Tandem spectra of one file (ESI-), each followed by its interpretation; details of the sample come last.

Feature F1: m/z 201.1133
59.0138	859	C2H3O2-
99.9258	65
125.0974	57	C8H13O- (loss of C2H4O3)
127.1128	91	C8H15O- (loss of C2H2O3)
141.8684	44
141.9313	89
155.1079	47	C9H15O2- (loss of CH2O2)
164.8362	149
166.8335	46
201.1133	999	C10H17O4- (precursor)
Annotation: Composition C10H17O4-; not identified further. CE 27.5.

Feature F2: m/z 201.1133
59.0138	430	C2H3O2-
99.9259	40
125.0973	65	C8H13O- (loss of C2H4O3)
127.1130	116	C8H15O- (loss of C2H2O3)
141.9347	48
155.1078	40	C9H15O2- (loss of CH2O2)
164.8363	85
165.0920	37	C10H13O2- (loss of 2 H2O)
171.1022	38	C9H15O3- (loss of CH2O)
201.1134	999	C10H17O4- (precursor)
Annotation: Composition C10H17O4-; not identified further. CE 27.5.

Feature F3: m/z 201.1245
59.0138	866	C2H3O2-
74.0247	92	C2H4NO2-
82.0299	74	C4H4NO-
84.0455	159	C4H6NO-
128.0355	154	C5H6NO3- (loss of C4H11N)
155.1189	56	C8H15N2O- (loss of CH2O2)
157.1345	100	C8H17N2O- (loss of CO2)
164.8361	146
183.1139	617	C9H15N2O2- (loss of H2O)
201.1245	999	C9H17N2O3- (precursor)
Annotation: Composition C9H17N2O3-; not identified further. CE 27.5.

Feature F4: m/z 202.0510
59.0138	125	C2H3O2-
99.9259	65
141.9365	88
142.0298	212
144.0455	70	C9H6NO- (loss of C2H2O2)
159.0328	74	C9H5NO2-•
164.8362	41
174.0559	282	C10H8NO2- (loss of CO)
174.9923	36
202.0509	999	C11H8NO3- (precursor)
Annotation: Composition C11H8NO3-; not identified further. CE 27.5.

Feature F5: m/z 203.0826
72.0091	193	C2H2NO2-
74.0248	413	C2H4NO2- glycinate
116.0507	999	C8H6N- from *c1c[nH]c2ccccc12
142.0664	253	C10H8N- (loss of CH3NO2)
159.0929	186	C10H11N2- (loss of CO2)
203.0826	612	C11H11N2O2- (precursor)
Annotation: C11H12N2O2, seen as [M-H]-. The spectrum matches Tryptophan, C(=O)(O)C(N)Cc1c[nH]c2ccccc12 (MSI level 2). CE 27.5.

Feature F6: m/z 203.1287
59.0138	126	C2H3O2-
127.1130	124	C8H15O- (loss of C2H4O3)
155.1078	76	C9H15O2- (loss of CH4O2)
157.1234	441	C9H17O2- (loss of CH2O2)
160.9770	29
174.9925	87
203.1287	999	C10H19O4- (precursor)
Annotation: Composition C10H19O4-; not identified further. CE 27.5.

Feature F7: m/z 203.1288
59.0138	143	C2H3O2-
121.0295	36
127.1130	108	C8H15O- (loss of C2H4O3)
155.1078	67	C9H15O2- (loss of CH4O2)
157.1234	436	C9H17O2- (loss of CH2O2)
160.9768	33
174.9924	97
203.1288	999	C10H19O4- (precursor)
Annotation: Composition C10H19O4-; not identified further. CE 27.5.

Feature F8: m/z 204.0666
144.0455	525	C9H6NO- (loss of C2H4O2)
172.0404	999	C10H6NO2- (loss of CH4O)
Annotation: Composition C11H10NO3-; not identified further. CE 27.5.

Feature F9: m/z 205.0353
59.0138	955	C2H3O2-
71.0138	894	C3H3O2-
72.9930	522	C2HO3-
75.0087	342	C2H3O3-
87.0088	430	C3H3O3-
99.0088	545	C4H3O3-
111.0088	257	C5H3O3- (loss of C2H6O4)
112.9881	495	C4HO4- (loss of C3H8O3)
115.0037	999	C4H3O4- (loss of C3H6O3)
135.0453	906
Annotation: Composition C7H9O7-; not identified further. CE 27.5.

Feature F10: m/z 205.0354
59.0138	929	C2H3O2-
71.0138	871	C3H3O2-
72.9931	389	C2HO3-
75.0088	319	C2H3O3-
85.0295	248	C4H5O2-
87.0087	438	C3H3O3-
99.0088	583	C4H3O3-
111.0088	274	C5H3O3- (loss of C2H6O4)
112.9881	470	C4HO4- (loss of C3H8O3)
115.0038	999	C4H3O4- (loss of C3H6O3)
Annotation: Composition C7H9O7-; not identified further. CE 27.5.

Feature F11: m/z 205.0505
59.0138	57	C2H3O2-
71.0138	53	C3H3O2-
115.0037	55	C4H3O4- (loss of C7H6)
125.0245	49	C6H5O3- (loss of C5H4O)
135.0453	999	C8H7O2- (loss of C3H2O2)
Annotation: C11H9O4-; most likely C11H10O4 as [M-H]-. No structure assigned. CE 27.5.
Chance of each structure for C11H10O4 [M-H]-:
O=CCC(=O)C=Cc1ccc(O)c(O)c1 (in silico), p=0.16
6-(3,4-dihydroxyphenyl)-2,3-dihydropyran-4-one, O=C1C=C(c2ccc(O)c(O)c2)OCC1, p=0.03
none of these, p=0.81

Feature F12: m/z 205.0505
135.0452	999	C8H7O2- (loss of C3H2O2)
205.0505	41	C11H9O4- (precursor)
Annotation: C11H9O4-; most likely C11H10O4 as [M-H]-. No structure assigned. CE 27.5.
Chance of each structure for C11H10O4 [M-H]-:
O=CCC(=O)C=Cc1ccc(O)c(O)c1 (in silico), p=0.16
6-(3,4-dihydroxyphenyl)-2,3-dihydropyran-4-one, O=C1C=C(c2ccc(O)c(O)c2)OCC1, p=0.03
none of these, p=0.81

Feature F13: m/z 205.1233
57.0345	136	C3H5O-
85.0659	45	C5H9O-
107.0503	356	C7H7O- (loss of C6H10O)
135.0819	56	C9H11O- (loss of C4H6O)
149.0608	211	C9H9O2- (loss of C4H8)
163.1129	389	C11H15O- (loss of C2H2O)
177.1283	72	C12H17O- (loss of CO)
187.1130	125	C13H15O- (loss of H2O)
190.1002	71	C12H14O2-•
205.1233	999	C13H17O2- (precursor)
Annotation: Composition C13H17O2-; not identified further. CE 27.5.

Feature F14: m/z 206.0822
58.0298	348	C2H4NO-
70.0298	135	C3H4NO-
72.0090	61	C2H2NO2-
91.0553	284	C7H7- from *Cc1ccccc1
147.0453	400	C9H7O2- from *C(Cc1ccccc1)C(=O)O
164.0717	999	C9H10NO2- (loss of C2H2O)
206.0822	455	C11H12NO3- (precursor)
Annotation: C11H13NO3, seen as [M-H]-. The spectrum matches N-acetylphenylalanine, c1cccc(CC(NC(C)=O)C(=O)O)c1 (MSI level 2). CE 27.5.

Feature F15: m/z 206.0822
58.0298	363	C2H4NO-
70.0298	127	C3H4NO-
72.0092	58	C2H2NO2-
91.0554	267	C7H7- from *Cc1ccccc1
147.0453	369	C9H7O2- from *C(Cc1ccccc1)C(=O)O
164.0717	999	C9H10NO2- (loss of C2H2O)
206.0822	437	C11H12NO3- (precursor)
Annotation: [M-H]-, C11H13NO3, CC(=O)NC(Cc1ccccc1)C(=O)O, N-acetylphenylalanine [level 2]. CE 27.5.

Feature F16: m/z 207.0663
59.0137	82
123.0451	50	C7H7O2- (loss of C4H4O2)
149.0245	158	C8H5O3- (loss of C3H6O)
177.0193	999	C9H5O4- (loss of C2H6)
192.0428	961	C10H8O4-•
207.0660	268	C11H11O4- (precursor)
Annotation: Sinapaldehyde, C11H12O4, [M-H]-, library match (level 2). SMILES COc1cc(C=CC=O)cc(OC)c1O Regioisomers cannot be ruled out by MS2. CE 27.5.

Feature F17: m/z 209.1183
59.0138	999	C2H3O2- acetate or sugar cross-ring ion
109.0661	48	C7H9O-
121.0296	207
165.1285	51	C11H17O- (loss of CO2)
209.1181	182	C12H17O3- (precursor)
Annotation: Level 2: Jasmonic acid | C12H18O3 | [M-H]- | CCC=CCC1C(=O)CCC1CC(=O)O. CE 27.5.

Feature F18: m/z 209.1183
59.0138	118	C2H3O2-
61.9883	83
69.0346	137	C4H5O-
96.9602	79
120.0219	99
121.0296	999	C7H5O2- (loss of C5H12O)
165.1285	158	C11H17O- (loss of CO2)
181.1236	124	C11H17O2- (loss of CO)
191.1078	153	C12H15O2- (loss of H2O)
209.1183	927	C12H17O3- (precursor)
Annotation: C12H17O3-; most likely C12H18O3 as [M-H]-. No structure assigned. CE 27.5.

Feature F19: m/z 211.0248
63.0240	47	C5H3-
65.0032	172	C4HO-
83.0138	92	C4H3O2-
107.0139	244
151.0037	999
178.9986	66
211.0247	181	C9H7O6- (precursor)
Annotation: Composition C9H7O6-; not identified further. CE 27.5.

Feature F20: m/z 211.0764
59.0136	8	C2H3O2-
93.0344	14	C6H5O-
95.0500	7	C6H7O-
123.0453	14	C7H7O2- (loss of C7H4)
166.0270	10
166.9107	9
182.0734	8	C13H10O-•
183.0812	14	C13H11O- (loss of CO)
209.0610	9
211.0764	999	C14H11O2- (precursor)
Annotation: C14H11O2-; most likely C14H12O2 as [M-H]-. No structure assigned. CE 27.5.
Chance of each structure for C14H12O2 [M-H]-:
stilbene-4,4'-diol, Oc1ccc(C=Cc2ccc(O)cc2)cc1, p=0.36
none of these, p=0.64

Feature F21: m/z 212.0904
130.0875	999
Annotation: Unknown. CE 27.5.

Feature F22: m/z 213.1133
57.0345	32	C3H5O-
111.0817	27	C7H11O-
123.0816	368	C8H11O- (loss of C3H6O3)
125.0972	53	C8H13O- (loss of C3H4O3)
137.0972	61	C9H13O- (loss of C2H4O3)
139.1129	640	C9H15O- (loss of C2H2O3)
151.1129	92	C10H15O- (loss of CH2O3)
169.1232	58	C10H17O2- (loss of CO2)
185.1181	27	C10H17O3- (loss of CO)
213.1131	999	C11H17O4- (precursor)
Annotation: Composition C11H17O4-; not identified further. CE 27.5.

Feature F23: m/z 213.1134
57.0345	259	C3H5O-
59.0136	85	C2H3O2-
69.0345	49	C4H5O-
83.0503	86	C5H7O-
85.0659	186	C5H9O-
125.0973	295	C8H13O- (loss of C3H4O3)
151.1129	999	C10H15O- (loss of CH2O3)
153.0927	50	C9H13O2- (loss of C2H4O2)
169.1234	579	C10H17O2- (loss of CO2)
213.1131	324	C11H17O4- (precursor)
Annotation: Composition C11H17O4-; not identified further. CE 27.5.

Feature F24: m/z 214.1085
72.0454	177	C3H6NO-
138.0324	86
142.1237	999	C8H16NO- (loss of C2O3)
149.0244	56
161.0241	67
168.0302	100
168.1030	400	C9H14NO2- (loss of CH2O2)
170.1187	461	C9H16NO2- (loss of CO2)
197.1299	59
214.1084	440	C10H16NO4- (precursor)
Annotation: Composition C10H16NO4-; not identified further. CE 27.5.

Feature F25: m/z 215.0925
59.0137	54	C2H3O2-
125.0971	58	C8H13O- (loss of C2H2O4)
127.1131	41	C8H15O- (loss of C2O4)
143.1080	62	C8H15O2- (loss of C2O3)
144.0092	120
171.0204	41
171.1027	999	C9H15O3- (loss of CO2)
215.0922	824	C10H15O5- (precursor)
Annotation: C10H15O5-; most likely C10H16O5 as [M-H]-. No structure assigned. CE 27.5.

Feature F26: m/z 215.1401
74.0248	93	C2H4NO2-
82.0298	77	C4H4NO-
84.0454	172	C4H6NO-
86.0247	49	C3H4NO2-
128.0355	125	C5H6NO3- (loss of C5H13N)
144.0092	132
169.1342	45	C9H17N2O- (loss of CH2O2)
171.1504	89	C9H19N2O- (loss of CO2)
197.1295	567	C10H17N2O2- (loss of H2O)
215.1400	999	C10H19N2O3- (precursor)
Annotation: Composition C10H19N2O3-; not identified further. CE 27.5.

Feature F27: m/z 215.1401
74.0248	93	C2H4NO2-
82.0298	77	C4H4NO-
84.0454	172	C4H6NO-
86.0247	49	C3H4NO2-
128.0355	125	C5H6NO3- (loss of C5H13N)
144.0092	132
169.1342	45	C9H17N2O- (loss of CH2O2)
171.1504	89	C9H19N2O- (loss of CO2)
197.1295	567	C10H17N2O2- (loss of H2O)
215.1400	999	C10H19N2O3- (precursor)
Annotation: Composition C10H19N2O3-; not identified further. CE 27.5.

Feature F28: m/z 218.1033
59.0138	56	C2H3O2- acetate or sugar cross-ring ion
71.0138	112	C3H3O2-
71.0502	195	C4H7O- from *C(C)(C)CO
88.0404	999	C3H6NO2-
99.0451	50	C5H7O2-
146.0823	452	C6H12NO3- from *NC(=O)C(O)C(C)(C)CO
218.1033	294	C9H16NO5- (precursor)
Annotation: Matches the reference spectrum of pantothenic acid. Formula C9H17NO5, ion [M-H]-, structure CC(C)(CO)C(O)C(=O)NCCC(=O)O. CE 27.5.

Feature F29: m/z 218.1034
59.0138	74	C2H3O2- acetate or sugar cross-ring ion
71.0138	118	C3H3O2-
71.0502	199	C4H7O- from *C(C)(C)CO
88.0404	999	C3H6NO2-
99.0453	58	C5H7O2-
146.0824	448	C6H12NO3- from *NC(=O)C(O)C(C)(C)CO
218.1034	288	C9H16NO5- (precursor)
Annotation: Level 2: pantothenic acid | C9H17NO5 | [M-H]- | CC(C)(CO)C(O)C(=O)NCCC(=O)O. CE 27.5.

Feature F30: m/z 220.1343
59.0138	87	C2H3O2-
61.9883	173
68.0142	89	C3H2NO-
94.0300	50	C5H4NO-
96.0455	999	C5H6NO-
107.0503	139	C7H7O-
112.0769	120	C6H10NO-
123.0817	240	C8H11O- (loss of C5H7NO)
150.0925	198	C9H12NO- (loss of C4H6O)
160.8422	134
Annotation: Composition C13H18NO2-; not identified further. CE 27.5.

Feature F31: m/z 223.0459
57.0345	211	C3H5O-
59.0138	183	C2H3O2-
71.0138	136	C3H3O2-
83.0139	110	C4H3O2-
85.0295	999	C4H5O2-
101.0244	134	C4H5O3-
111.0088	458	C5H3O3-
129.0194	266	C5H5O4- (loss of C2H6O4)
205.0353	415	C7H9O7- (loss of H2O)
223.0458	465	C7H11O8- (precursor)
Annotation: C7H11O8-; most likely C7H12O8 as [M-H]-. No structure assigned. Likely class: Organooxygen compounds. CE 27.5.
Chance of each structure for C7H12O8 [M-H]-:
2,3,5-trihydroxy-4-methoxyhexanedioic acid, COC(C(O)C(=O)O)C(O)C(O)C(=O)O, p=0.40
2,3,5,6-tetrahydroxyheptanedioic acid, O=C(O)C(O)C(O)CC(O)C(O)C(=O)O, p=0.05
2,3,4,5-tetrahydroxy-3-methylhexanedioic acid, CC(O)(C(O)C(=O)O)C(O)C(O)C(=O)O, p=0.04
2,3,4,5-tetrahydroxy-2-methylhexanedioic acid, CC(O)(C(=O)O)C(O)C(O)C(O)C(=O)O, p=0.03
none of these, p=0.48

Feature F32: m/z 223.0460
57.0345	173	C3H5O-
59.0138	238	C2H3O2-
71.0138	312	C3H3O2-
85.0295	999	C4H5O2-
99.0088	203	C4H3O3-
111.0089	550	C5H3O3-
112.9882	312	C4HO4-
129.0195	271	C5H5O4- (loss of C2H6O4)
205.0355	399	C7H9O7- (loss of H2O)
223.0459	382	C7H11O8- (precursor)
Annotation: C7H11O8-; most likely C7H12O8 as [M-H]-. No structure assigned. CE 27.5.
Chance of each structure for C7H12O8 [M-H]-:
2,3,5-trihydroxy-4-methoxyhexanedioic acid, COC(C(O)C(=O)O)C(O)C(O)C(=O)O, p=0.40
2,3,5,6-tetrahydroxyheptanedioic acid, O=C(O)C(O)C(O)CC(O)C(O)C(=O)O, p=0.05
2,3,4,5-tetrahydroxy-3-methylhexanedioic acid, CC(O)(C(O)C(=O)O)C(O)C(O)C(=O)O, p=0.04
2,3,4,5-tetrahydroxy-2-methylhexanedioic acid, CC(O)(C(=O)O)C(O)C(O)C(O)C(=O)O, p=0.03
none of these, p=0.48

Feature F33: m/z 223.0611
93.0346	156	C6H5O-
121.0296	278	C7H5O2-
135.0453	109	C8H7O2- (loss of C3H4O3)
149.0245	538	C8H5O3- (loss of C3H6O2)
163.0401	178	C9H7O3- coumarate
164.0479	492	C9H8O3-•
179.0714	143	C10H11O3- (loss of CO2)
193.0142	639	C9H5O5- (loss of C2H6)
208.0377	999	C10H8O5-•
223.0611	632	C11H11O5- (precursor)
Annotation: C11H12O5, seen as [M-H]-. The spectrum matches Sinapic acid, COc1cc(C=CC(=O)O)cc(OC)c1O (MSI level 2). CE 27.5.

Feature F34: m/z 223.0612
85.0296	157
121.0296	243	C7H5O2-
149.0244	487	C8H5O3- (loss of C3H6O2)
152.0112	138	C7H4O4-•
163.0402	153	C9H7O3- coumarate
164.0480	384	C9H8O3-•
179.0712	154	C10H11O3- (loss of CO2)
193.0141	585	C9H5O5- (loss of C2H6)
208.0376	999	C10H8O5-•
223.0609	596	C11H11O5- (precursor)
Annotation: C11H12O5, seen as [M-H]-. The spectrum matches Sinapic acid, COc1cc(C=CC(=O)O)cc(OC)c1O (MSI level 2). CE 27.5.

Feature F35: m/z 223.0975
59.0138	247	C2H3O2-
61.9882	60
135.1181	289	C10H15- (loss of C2O4)
141.0169	62
176.8370	42
179.1077	999	C11H15O2- (loss of CO2)
208.0373	43
Annotation: C12H15O4-; most likely C12H16O4 as [M-H]-. No structure assigned. CE 27.5.

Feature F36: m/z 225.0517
65.9985	83	C3NO-
122.0249	85	C6H4NO2-
137.0245	444	C7H5O3- (loss of C2H4N2O2)
138.0325	81
150.0322	999	C8H6O3-•
162.0197	106
195.0529	107
225.0518	966	C9H9N2O5- (precursor)
Annotation: C9H9N2O5-; most likely C9H10N2O5 as [M-H]-. No structure assigned. CE 27.5.

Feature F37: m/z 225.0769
59.0137	46	C2H3O2-
137.0245	223	C7H5O3- (loss of C4H8O2)
165.0193	910	C8H5O4- (loss of C3H8O)
178.8338	107
180.0429	999	C9H8O4-•
195.0299	392	C9H7O5- (loss of C2H6)
195.0662	986	C10H11O4- (loss of CH2O)
210.0533	537	C10H10O5-•
225.0767	548	C11H13O5- (precursor)
Annotation: C11H13O5-; most likely C11H14O5 as [M-H]-. No structure assigned. CE 27.5.
Chance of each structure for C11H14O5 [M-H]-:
COc1cc(C(=O)CCO)cc(OC)c1O, p=0.16
COc1cc(C(=O)CCO)cc(CO)c1O, p=0.03
3-hydroxy-1-(2-hydroxy-4,5-dimethoxyphenyl)propan-1-one, COc1cc(O)c(C(=O)CCO)cc1OC, p=0.03
none of these, p=0.78

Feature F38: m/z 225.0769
59.0138	573	C2H3O2-
134.0375	999	C8H6O2-•
149.0609	606	C9H9O2- (loss of C2H4O3)
225.0781	107	C11H13O5- (precursor)
Annotation: C11H13O5-; most likely C11H14O5 as [M-H]-. No structure assigned. CE 27.5.

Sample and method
Study organism: Sagittaria trifolia
Instrument: Q Exactive
Title: Reference metabolome of Sagittaria trifolia, several tissues, redundant spectra removed
